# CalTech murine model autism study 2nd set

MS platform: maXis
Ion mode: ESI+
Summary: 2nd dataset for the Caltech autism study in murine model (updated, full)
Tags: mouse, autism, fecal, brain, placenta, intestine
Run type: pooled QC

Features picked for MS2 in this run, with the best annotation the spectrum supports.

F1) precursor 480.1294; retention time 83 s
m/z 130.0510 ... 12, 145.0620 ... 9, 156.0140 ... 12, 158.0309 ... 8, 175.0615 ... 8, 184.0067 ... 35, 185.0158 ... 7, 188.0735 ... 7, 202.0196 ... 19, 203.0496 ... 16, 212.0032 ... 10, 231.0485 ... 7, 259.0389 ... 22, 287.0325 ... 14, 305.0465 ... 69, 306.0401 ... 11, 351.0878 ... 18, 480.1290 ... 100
Likely formula C17H25N3O11S ([M+H]+, ion C17H26N3O11S+). (p = 0.91).
Peak assignments: 130.0510 = C5H8NO3+; 145.0620 = C5H9N2O3+; 158.0309 = C2H8NO7+; 175.0615 = C7H11O5+; 184.0067 = C7H6NO3S+; 305.0465 = C10H13N2O7S+ (C7H13NO4 lost); 306.0401 = C9H12N3O7S+ (C8H14O4 lost); 351.0878 = C12H19N2O8S+ (C5H7NO3 lost); 480.1290 = precursor

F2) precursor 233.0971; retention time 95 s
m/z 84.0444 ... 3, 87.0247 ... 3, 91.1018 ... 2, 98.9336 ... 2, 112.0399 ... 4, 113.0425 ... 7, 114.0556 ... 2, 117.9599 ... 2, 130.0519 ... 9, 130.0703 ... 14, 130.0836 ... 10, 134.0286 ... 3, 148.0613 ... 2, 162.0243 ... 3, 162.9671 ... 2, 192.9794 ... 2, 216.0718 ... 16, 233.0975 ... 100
Ion formula probably C9H17N2O3S+. (p = 0.83).
Peak assignments: 84.0444 = C4H6NO+ (C5H11NO2S lost); 112.0399 = C5H6NO2+ (C4H11NOS lost); 113.0425 = C6H9S+ (C3H8N2O3 lost); 114.0556 = C5H8NO2+ (C4H9NOS lost); 117.9599 = C2NO3S+ (C7H17N lost); 130.0519 = C5H8NO3+ (C4H9NS lost); 130.0703 = C6H12NS+ (C3H5NO3 lost); 134.0286 = C4H8NO2S+ (C5H9NO lost); 162.0243 = C5H8NO3S+ (C4H9N lost); 216.0718 = C9H14NO3S+ (NH3 lost); 233.0975 = precursor

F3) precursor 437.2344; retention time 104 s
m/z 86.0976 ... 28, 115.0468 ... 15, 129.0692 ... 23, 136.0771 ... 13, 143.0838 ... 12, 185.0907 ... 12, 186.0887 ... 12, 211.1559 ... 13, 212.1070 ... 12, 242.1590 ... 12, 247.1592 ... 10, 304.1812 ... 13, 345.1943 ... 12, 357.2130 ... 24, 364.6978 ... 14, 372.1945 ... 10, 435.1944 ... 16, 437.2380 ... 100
Unknown.

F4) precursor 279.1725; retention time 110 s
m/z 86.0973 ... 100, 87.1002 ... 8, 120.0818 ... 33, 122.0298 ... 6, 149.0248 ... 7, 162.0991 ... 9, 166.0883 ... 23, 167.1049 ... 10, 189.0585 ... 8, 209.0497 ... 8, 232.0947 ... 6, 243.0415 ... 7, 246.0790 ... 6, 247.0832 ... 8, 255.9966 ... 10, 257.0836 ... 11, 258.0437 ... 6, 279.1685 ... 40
Likely formula C15H22N2O3 ([M+H]+, ion C15H23N2O3+). (p = 0.92).
Peak assignments: 86.0973 = C5H12N+ (C10H11NO3 lost); 120.0818 = C8H10N+ (C7H13NO3 lost); 149.0248 = C8H5O3+ (C7H18N2 lost); 166.0883 = C9H12NO2+ (C6H11NO lost)
Chance of each structure for C15H22N2O3 [M+H]+: H-Leu-Phe-OH, CC(C)CC(N)C(=O)NC(Cc1ccccc1)C(=O)O, p=0.25; H-Ile-Phe, CCC(C)C(N)C(=O)NC(Cc1ccccc1)C(=O)O, p=0.04; something else, p=0.71

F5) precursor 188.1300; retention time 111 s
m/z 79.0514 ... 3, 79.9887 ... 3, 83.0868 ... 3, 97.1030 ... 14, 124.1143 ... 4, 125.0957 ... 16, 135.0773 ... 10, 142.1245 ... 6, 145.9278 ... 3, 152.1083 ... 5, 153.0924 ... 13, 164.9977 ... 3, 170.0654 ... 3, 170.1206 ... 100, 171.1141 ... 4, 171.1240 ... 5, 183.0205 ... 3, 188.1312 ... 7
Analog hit: Azelaic acid | O=C(O)CCCCCCCC(=O)O | [M+H]+ | delta -0.9840 | +HN -O. So [M+H]+ of C9H17NO3. The link is tentative.
Peak assignments: 83.0868 = C6H11+ (C3H7NO3 lost); 97.1030 = C7H13+ (C2H5NO3 lost); 124.1143 = C8H14N+ (CH2O2 + H2O lost); 125.0957 = C8H13O+ (CH5NO2 lost); 142.1245 = C8H16NO+ (CH2O2 lost); 152.1083 = C9H14NO+ (2 H2O lost); 153.0924 = C9H13O2+ (H2O + NH3 lost); 170.1206 = C9H16NO2+ (H2O lost); 188.1312 = precursor

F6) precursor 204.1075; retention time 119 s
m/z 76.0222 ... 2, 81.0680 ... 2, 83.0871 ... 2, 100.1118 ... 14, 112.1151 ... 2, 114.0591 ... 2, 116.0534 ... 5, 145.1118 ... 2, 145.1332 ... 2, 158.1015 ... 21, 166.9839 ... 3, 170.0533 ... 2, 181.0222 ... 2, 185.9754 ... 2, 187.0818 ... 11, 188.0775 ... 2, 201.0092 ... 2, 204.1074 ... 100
Likely formula C9H17NO2S ([M+H]+, ion C9H18NO2S+). Class: Carboxylic acids and derivatives. (p = 0.94).
Peak assignments: 76.0222 = C2H6NS+ (C7H12O2 lost); 83.0871 = C6H11+ (C3H7NO2S lost); 100.1118 = C6H14N+ (C3H4O2S lost); 116.0534 = C5H10NS+ (C4H8O2 lost); 158.1015 = C8H16NS+ (CH2O2 lost); 187.0818 = C9H15O2S+ (NH3 lost); 188.0775 = C8H14NO2S+ (CH4 lost); 204.1074 = precursor
Chance of each structure for C9H17NO2S [M+H]+: 2-pentyl-1,3-thiazolidine-4-carboxylic acid, CCCCCC1NC(C(=O)O)CS1, p=0.25; 2-pentan-2-yl-1,3-thiazolidine-4-carboxylic acid, CCCC(C)C1NC(C(=O)O)CS1, p=0.10; CC(C)CCC1NC(C(=O)O)CS1 (in silico), p=0.06; something else, p=0.59

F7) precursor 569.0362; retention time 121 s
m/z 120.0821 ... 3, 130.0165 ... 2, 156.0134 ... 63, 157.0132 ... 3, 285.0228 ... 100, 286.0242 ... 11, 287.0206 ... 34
Ion formula C20H19Cl2N8O4S2+; adduct and structure open. (p = 0.99)

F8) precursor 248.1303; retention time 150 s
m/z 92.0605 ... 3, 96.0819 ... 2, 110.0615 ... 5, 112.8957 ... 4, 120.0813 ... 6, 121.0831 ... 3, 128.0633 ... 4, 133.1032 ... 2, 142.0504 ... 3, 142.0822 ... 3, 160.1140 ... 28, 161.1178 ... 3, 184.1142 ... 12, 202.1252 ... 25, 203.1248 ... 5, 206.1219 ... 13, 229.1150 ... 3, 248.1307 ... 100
Likely formula C14H17NO3 ([M+H]+, ion C14H18NO3+). (p = 0.93).
Peak assignments: 96.0819 = C6H10N+ (C8H8O3 lost); 110.0615 = C6H8NO+ (C8H10O2 lost); 120.0813 = C8H10N+ (C6H8O3 lost); 133.1032 = C10H13+ (C4H5NO3 lost); 142.0504 = C6H8NO3+ (C8H10 lost); 160.1140 = C11H14N+ (C3H4O3 lost); 184.1142 = C13H14N+ (CH2O2 + H2O lost); 202.1252 = C13H16NO+ (CH2O2 lost); 248.1307 = precursor
Chance of each structure for C14H17NO3 [M+H]+: 2-(4-oxopent-2-en-2-ylamino)-3-phenylpropanoic acid, CC(=O)C=C(C)NC(Cc1ccccc1)C(=O)O, p=0.34; something else, p=0.66

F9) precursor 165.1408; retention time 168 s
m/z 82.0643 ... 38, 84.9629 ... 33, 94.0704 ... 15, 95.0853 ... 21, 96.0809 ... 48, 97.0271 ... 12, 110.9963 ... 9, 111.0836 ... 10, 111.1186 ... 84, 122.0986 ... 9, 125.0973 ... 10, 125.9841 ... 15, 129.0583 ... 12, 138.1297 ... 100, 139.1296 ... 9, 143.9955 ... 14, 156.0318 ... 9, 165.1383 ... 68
Likely formula C10H16N2 ([M+H]+, ion C10H17N2+). (p = 0.92).
Peak assignments: 82.0643 = C5H8N+ (C5H9N lost); 95.0853 = C7H11+ (C3H6N2 lost); 96.0809 = C6H10N+ (C4H7N lost); 111.1186 = C8H15+ (C2H2N2 lost); 122.0986 = C8H12N+ (C2H5N lost); 138.1297 = C9H16N+ (HCN lost); 165.1383 = precursor
Chance of each structure for C10H16N2 [M+H]+: 2,5-diisocyano-2,5-dimethylhexane, [C-]#[N+]C(C)(C)CCC(C)(C)[N+]#[C-], p=0.30; 1,8-diisocyanooctane, [C-]#[N+]CCCCCCCC[N+]#[C-], p=0.15; 2,2,5,5-tetramethylhexanedinitrile, CC(C)(C#N)CCC(C)(C)C#N, p=0.11; 2,5-diisocyano-2,4-dimethylhexane, [C-]#[N+]C(C)C(C)CC(C)(C)[N+]#[C-], p=0.05; something else, p=0.39

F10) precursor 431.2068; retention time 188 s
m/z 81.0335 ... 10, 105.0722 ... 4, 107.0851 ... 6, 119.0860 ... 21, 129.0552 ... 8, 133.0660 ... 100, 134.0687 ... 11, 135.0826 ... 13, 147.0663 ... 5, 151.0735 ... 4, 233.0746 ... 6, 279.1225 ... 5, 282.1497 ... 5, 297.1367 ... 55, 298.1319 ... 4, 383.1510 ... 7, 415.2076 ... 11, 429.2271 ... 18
Likely formula C24H30O7 ([M+H]+, ion C24H31O7+). (p = 0.91).
Peak assignments: 81.0335 = C5H5O+; 105.0722 = C8H9+; 107.0851 = C8H11+; 119.0860 = C9H11+; 129.0552 = C6H9O3+; 133.0660 = C9H9O+; 135.0826 = C9H11O+; 147.0663 = C6H11O4+; 279.1225 = C15H19O5+ (C9H12O2 lost); 297.1367 = C15H21O6+ (C9H10O lost); 383.1510 = C22H23O6+ (C2H8O lost)

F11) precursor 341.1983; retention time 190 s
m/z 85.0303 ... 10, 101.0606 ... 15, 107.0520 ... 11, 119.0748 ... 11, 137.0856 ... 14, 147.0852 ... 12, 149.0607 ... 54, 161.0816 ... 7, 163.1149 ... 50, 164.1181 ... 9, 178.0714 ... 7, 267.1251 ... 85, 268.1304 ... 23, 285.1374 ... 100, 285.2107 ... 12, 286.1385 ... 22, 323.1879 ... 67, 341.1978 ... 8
Likely formula C18H28O6 ([M+H]+, ion C18H29O6+). (p = 0.97).
Peak assignments: 85.0303 = C4H5O2+; 101.0606 = C5H9O2+; 149.0607 = C9H9O2+ (C9H20O4 lost); 161.0816 = C7H13O4+ (C11H16O2 lost); 163.1149 = C11H15O+ (C7H14O5 lost); 267.1251 = C14H19O5+ (C4H10O lost); 285.1374 = C14H21O6+ (C4H8 lost); 285.2107 = C16H29O4+ (C2O2 lost); 323.1879 = C18H27O5+ (H2O lost); 341.1978 = precursor
Chance of each structure for C18H28O6 [M+H]+: CC(C)(C)c1cc(CCC(=O)OCC(CO)(CO)CO)ccc1O (in silico), p=0.21; something else, p=0.79

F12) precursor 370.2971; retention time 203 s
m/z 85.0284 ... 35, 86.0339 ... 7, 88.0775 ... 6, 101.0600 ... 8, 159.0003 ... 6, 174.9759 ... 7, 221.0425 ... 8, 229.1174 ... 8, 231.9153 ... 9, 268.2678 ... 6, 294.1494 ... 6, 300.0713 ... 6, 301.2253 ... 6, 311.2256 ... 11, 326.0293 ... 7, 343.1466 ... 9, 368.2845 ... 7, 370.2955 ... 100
Lipid: CAR 14:1 (C21H39NO4, [M+H]+).
Peak assignments: 85.0284 = C4H5O2+; 88.0775 = C4H10NO+; 101.0600 = C5H9O2+; 268.2678 = C17H34NO+ (C4H6O3 lost); 311.2256 = C18H31O4+ (C3H9N lost); 370.2955 = precursor

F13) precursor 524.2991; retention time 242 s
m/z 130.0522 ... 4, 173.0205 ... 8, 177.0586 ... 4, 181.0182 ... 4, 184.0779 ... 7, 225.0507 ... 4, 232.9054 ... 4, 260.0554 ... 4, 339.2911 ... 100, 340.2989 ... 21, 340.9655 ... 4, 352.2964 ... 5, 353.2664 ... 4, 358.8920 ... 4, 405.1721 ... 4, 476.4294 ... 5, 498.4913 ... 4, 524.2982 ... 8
Ion formula C24H47NO9P+; adduct and structure open. Class: Glycerophospholipids. (p = 0.90).
Peak assignments: 130.0522 = C5H8NO3+; 173.0205 = C3H10O6P+; 184.0779 = C12H10NO+; 339.2911 = C21H39O3+ (C3H8NO6P lost); 524.2982 = precursor

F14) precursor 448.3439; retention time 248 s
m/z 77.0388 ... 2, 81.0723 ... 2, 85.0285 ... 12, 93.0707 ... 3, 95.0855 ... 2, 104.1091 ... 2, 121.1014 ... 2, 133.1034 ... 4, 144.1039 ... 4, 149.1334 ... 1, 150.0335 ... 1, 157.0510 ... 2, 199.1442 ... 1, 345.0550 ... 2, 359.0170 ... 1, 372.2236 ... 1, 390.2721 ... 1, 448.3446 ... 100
Ion formula C27H46NO4+; adduct and structure open. (p = 0.91).
Peak assignments: 77.0388 = C6H5+; 81.0723 = C6H9+; 85.0285 = C4H5O2+; 93.0707 = C7H9+; 95.0855 = C7H11+; 104.1091 = C5H14NO+; 121.1014 = C9H13+; 133.1034 = C10H13+; 144.1039 = C7H14NO2+; 149.1334 = C11H17+; 157.0510 = C7H9O4+; 448.3446 = precursor

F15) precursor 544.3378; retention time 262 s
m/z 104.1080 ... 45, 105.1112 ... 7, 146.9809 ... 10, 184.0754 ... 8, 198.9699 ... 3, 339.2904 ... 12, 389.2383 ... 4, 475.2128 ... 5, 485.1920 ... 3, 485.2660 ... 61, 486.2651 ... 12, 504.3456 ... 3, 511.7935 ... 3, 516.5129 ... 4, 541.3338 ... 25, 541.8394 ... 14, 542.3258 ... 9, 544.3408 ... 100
Likely formula C26H52NO7P ([M+Na]+, ion C26H52NNaO7P+). (p = 0.94).
Peak assignments: 104.1080 = C5H14NO+; 485.2660 = C23H43NaO7P+ (C3H9N lost); 486.2651 = C22H42NNaO7P+ (C4H10 lost); 544.3408 = precursor

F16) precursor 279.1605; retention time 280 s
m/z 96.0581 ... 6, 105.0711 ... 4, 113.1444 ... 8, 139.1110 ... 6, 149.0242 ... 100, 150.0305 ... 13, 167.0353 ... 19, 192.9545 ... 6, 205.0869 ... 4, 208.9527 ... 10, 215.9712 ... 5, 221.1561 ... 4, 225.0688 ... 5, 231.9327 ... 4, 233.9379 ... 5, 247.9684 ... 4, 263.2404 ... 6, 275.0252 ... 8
Likely formula C16H22O4 ([M+H]+, ion C16H23O4+). (p = 0.97).
Peak assignments: 105.0711 = C8H9+ (C8H14O4 lost); 149.0242 = C8H5O3+ (C8H18O lost); 167.0353 = C8H7O4+ (C8H16 lost); 205.0869 = C12H13O3+ (C4H10O lost); 221.1561 = C14H21O2+ (C2H2O2 lost)
Chance of each structure for C16H22O4 [M+H]+: Dibutyl phthalate, CCCCOC(=O)c1ccccc1C(=O)OCCCC, p=0.07; Diisobutyl phthalate, CC(C)COC(=O)c1ccccc1C(=O)OCC(C)C, p=0.04; something else, p=0.89

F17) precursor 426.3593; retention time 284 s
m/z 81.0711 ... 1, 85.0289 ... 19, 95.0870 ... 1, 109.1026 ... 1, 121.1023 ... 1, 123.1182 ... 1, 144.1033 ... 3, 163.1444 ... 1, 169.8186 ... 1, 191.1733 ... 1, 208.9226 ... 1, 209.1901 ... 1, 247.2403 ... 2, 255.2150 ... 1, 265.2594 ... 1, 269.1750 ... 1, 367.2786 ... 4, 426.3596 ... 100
Tentative: CAR 18:1 (C25H47NO4, [M+H]+).
Peak assignments: 85.0289 = C4H5O2+; 95.0870 = C7H11+; 109.1026 = C8H13+; 144.1033 = C7H14NO2+; 269.1750 = C15H25O4+ (C10H23N lost); 426.3596 = precursor

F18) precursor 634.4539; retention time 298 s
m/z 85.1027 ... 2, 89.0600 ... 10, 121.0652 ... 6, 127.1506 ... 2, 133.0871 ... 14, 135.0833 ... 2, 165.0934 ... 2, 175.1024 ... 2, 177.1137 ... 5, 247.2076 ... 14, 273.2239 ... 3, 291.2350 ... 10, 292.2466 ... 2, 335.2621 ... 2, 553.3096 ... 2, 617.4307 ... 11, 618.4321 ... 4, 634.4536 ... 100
Ion formula C33H64NO10+; adduct and structure open. (p = 1.00).
Peak assignments: 85.1027 = C6H13+; 89.0600 = C4H9O2+; 121.0652 = C8H9O+; 127.1506 = C9H19+; 133.0871 = C6H13O3+; 135.0833 = C9H11O+; 165.0934 = C10H13O2+; 177.1137 = C8H17O4+; 247.2076 = C17H27O+; 273.2239 = C19H29O+; 291.2350 = C19H31O2+; 335.2621 = C21H35O3+; 617.4307 = C33H61O10+ (NH3 lost); 634.4536 = precursor

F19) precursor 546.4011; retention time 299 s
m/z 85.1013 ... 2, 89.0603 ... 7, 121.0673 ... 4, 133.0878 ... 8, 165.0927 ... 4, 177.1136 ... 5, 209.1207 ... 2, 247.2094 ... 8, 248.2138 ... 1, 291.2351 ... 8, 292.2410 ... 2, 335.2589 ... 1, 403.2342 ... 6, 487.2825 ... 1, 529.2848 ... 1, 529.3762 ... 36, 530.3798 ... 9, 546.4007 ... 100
Likely formula C29H52O8 ([M+NH4]+, ion C29H56NO8+). Class: Benzene and substituted derivatives. (p = 0.95).
Peak assignments: 85.1013 = C6H13+; 121.0673 = C8H9O+; 165.0927 = C10H13O2+; 209.1207 = C12H17O3+; 247.2094 = C17H27O+; 291.2351 = C19H31O2+; 403.2342 = C20H35O8+ (C9H21N lost); 529.3762 = C29H53O8+ (NH3 lost); 546.4007 = precursor
Chance of each structure for C29H52O8 [M+NH4]+: CCCCCCC(C)(C)c1ccc(OCCOCCOCCOCCOCCOCCOCCO)cc1, p=0.31; CCCCCCCCCc1ccc(OCCOCCOCCOCCOCCOCCOCCO)cc1, p=0.15; CCC(C)CCC(CC)c1ccc(OCCOCCOCCOCCOCCOCCOCCO)cc1, p=0.05; CC(C)CCCCCCc1ccc(OCCOCCOCCOCCOCCOCCOCCO)cc1, p=0.04; something else, p=0.45

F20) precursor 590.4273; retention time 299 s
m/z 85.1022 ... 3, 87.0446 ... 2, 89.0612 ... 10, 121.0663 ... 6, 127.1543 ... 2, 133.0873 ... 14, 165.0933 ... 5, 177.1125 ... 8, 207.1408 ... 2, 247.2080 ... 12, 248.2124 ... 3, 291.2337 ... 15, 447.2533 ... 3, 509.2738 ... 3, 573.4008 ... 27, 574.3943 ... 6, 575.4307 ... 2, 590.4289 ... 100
Ion formula C31H60NO9+; adduct and structure open. (p = 1.00).
Peak assignments: 85.1022 = C6H13+; 87.0446 = C4H7O2+; 121.0663 = C8H9O+; 165.0933 = C10H13O2+; 207.1408 = C13H19O2+; 247.2080 = C17H27O+; 291.2337 = C19H31O2+; 573.4008 = C31H57O9+ (NH3 lost); 574.3943 = C30H56NO9+ (CH4 lost); 590.4289 = precursor

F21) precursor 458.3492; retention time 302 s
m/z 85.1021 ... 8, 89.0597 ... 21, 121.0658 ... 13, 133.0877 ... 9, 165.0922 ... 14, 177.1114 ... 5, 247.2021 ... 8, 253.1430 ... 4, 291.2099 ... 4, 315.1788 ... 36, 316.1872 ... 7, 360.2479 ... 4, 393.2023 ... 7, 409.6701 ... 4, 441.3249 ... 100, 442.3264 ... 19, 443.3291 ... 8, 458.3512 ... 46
Likely formula C25H44O6 ([M+NH4]+, ion C25H48NO6+). (p = 0.93).
Peak assignments: 85.1021 = C6H13+; 121.0658 = C8H9O+; 165.0922 = C10H13O2+; 441.3249 = C25H45O6+ (NH3 lost); 458.3512 = precursor
Chance of each structure for C25H44O6 [M+NH4]+: CCCCCCC(C)(C)c1ccc(OCCOCCOCCOCCOCCO)cc1, p=0.50; CCCCCCCCCc1ccc(OCCOCCOCCOCCOCCO)cc1, p=0.06; CCC(C)CCC(CC)c1ccc(OCCOCCOCCOCCOCCO)cc1, p=0.04; CCCCCC(C)(CC)c1ccc(OCCOCCOCCOCCOCCO)cc1, p=0.04; something else, p=0.36

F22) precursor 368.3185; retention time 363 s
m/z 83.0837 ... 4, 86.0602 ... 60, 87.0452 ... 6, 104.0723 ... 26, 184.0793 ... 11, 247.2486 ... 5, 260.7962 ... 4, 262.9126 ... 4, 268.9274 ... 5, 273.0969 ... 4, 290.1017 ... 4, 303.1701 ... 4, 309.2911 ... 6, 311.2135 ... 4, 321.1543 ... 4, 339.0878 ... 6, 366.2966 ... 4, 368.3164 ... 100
Likely formula C22H41NO3 ([M+H]+, ion C22H42NO3+). (p = 0.98).
Peak assignments: 86.0602 = C4H8NO+; 87.0452 = C4H7O2+; 104.0723 = C4H10NO2+; 368.3164 = precursor

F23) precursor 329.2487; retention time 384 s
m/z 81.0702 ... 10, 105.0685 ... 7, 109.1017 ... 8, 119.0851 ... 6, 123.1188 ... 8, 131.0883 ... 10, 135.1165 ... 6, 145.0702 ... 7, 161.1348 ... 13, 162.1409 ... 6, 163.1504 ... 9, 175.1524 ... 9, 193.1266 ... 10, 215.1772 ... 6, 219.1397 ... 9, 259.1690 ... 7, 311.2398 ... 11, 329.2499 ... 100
Ion formula C22H33O2+; adduct and structure open. (p = 0.97).
Peak assignments: 81.0702 = C6H9+; 109.1017 = C8H13+; 119.0851 = C9H11+; 123.1188 = C9H15+; 131.0883 = C10H11+ (C12H22O2 lost); 135.1165 = C10H15+ (C12H18O2 lost); 161.1348 = C12H17+ (C10H16O2 lost); 163.1504 = C12H19+ (C10H14O2 lost); 219.1397 = C14H19O2+ (C8H14 lost); 259.1690 = C17H23O2+ (C5H10 lost); 311.2398 = C22H31O+ (H2O lost); 329.2499 = precursor

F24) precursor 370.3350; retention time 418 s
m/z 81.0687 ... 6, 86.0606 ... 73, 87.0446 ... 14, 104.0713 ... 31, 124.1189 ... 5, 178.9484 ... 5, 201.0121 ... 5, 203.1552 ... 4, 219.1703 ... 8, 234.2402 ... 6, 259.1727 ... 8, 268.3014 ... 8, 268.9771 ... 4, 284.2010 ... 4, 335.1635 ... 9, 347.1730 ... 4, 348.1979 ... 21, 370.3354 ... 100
Ion formula C22H44NO3+; adduct and structure open. (p = 0.98).
Peak assignments: 86.0606 = C4H8NO+; 87.0446 = C4H7O2+; 104.0713 = C4H10NO2+; 268.3014 = C18H38N+ (C4H6O3 lost); 370.3354 = precursor

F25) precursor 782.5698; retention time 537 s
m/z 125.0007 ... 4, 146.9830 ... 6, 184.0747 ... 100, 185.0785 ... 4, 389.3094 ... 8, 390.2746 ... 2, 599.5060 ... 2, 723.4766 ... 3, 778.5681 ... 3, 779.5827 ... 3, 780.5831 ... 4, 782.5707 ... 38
Ion formula C42H82NNaO8P+; adduct and structure open. (p = 0.97).
Peak assignments: 146.9830 = C2H5NaO4P+; 782.5707 = precursor

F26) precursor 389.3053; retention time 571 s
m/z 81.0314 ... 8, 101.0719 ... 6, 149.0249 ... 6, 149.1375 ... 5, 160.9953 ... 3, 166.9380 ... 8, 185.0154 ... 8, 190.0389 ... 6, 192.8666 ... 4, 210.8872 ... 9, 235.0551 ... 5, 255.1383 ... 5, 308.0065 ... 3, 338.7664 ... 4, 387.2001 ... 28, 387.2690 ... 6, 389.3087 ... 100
Not annotated.

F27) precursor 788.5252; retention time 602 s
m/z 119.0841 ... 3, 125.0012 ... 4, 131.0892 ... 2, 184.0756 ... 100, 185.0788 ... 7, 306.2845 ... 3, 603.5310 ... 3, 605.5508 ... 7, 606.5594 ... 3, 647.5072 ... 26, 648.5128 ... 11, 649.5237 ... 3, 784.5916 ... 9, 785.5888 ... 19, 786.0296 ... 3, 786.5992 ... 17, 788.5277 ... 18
Ion formula C45H75NO8P+; adduct and structure open. (p = 0.92)

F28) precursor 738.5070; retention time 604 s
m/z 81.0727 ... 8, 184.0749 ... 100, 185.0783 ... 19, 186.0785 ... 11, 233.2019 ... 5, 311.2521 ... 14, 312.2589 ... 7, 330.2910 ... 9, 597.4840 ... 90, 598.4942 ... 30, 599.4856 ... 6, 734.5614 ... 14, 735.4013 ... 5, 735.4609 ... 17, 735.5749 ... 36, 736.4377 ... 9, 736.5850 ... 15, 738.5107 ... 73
Ion formula C41H73NO8P+; adduct and structure open. (p = 0.99).
Peak assignments: 184.0749 = C5H15NO4P+; 312.2589 = C18H34NO3+; 738.5107 = precursor

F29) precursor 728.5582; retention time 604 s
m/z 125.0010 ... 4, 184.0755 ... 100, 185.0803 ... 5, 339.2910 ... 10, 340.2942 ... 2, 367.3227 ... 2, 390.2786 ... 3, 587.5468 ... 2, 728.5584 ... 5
Ion formula C41H79NO7P+; adduct and structure open. (p = 0.98).
Peak assignments: 339.2910 = C21H39O3+; 728.5584 = precursor
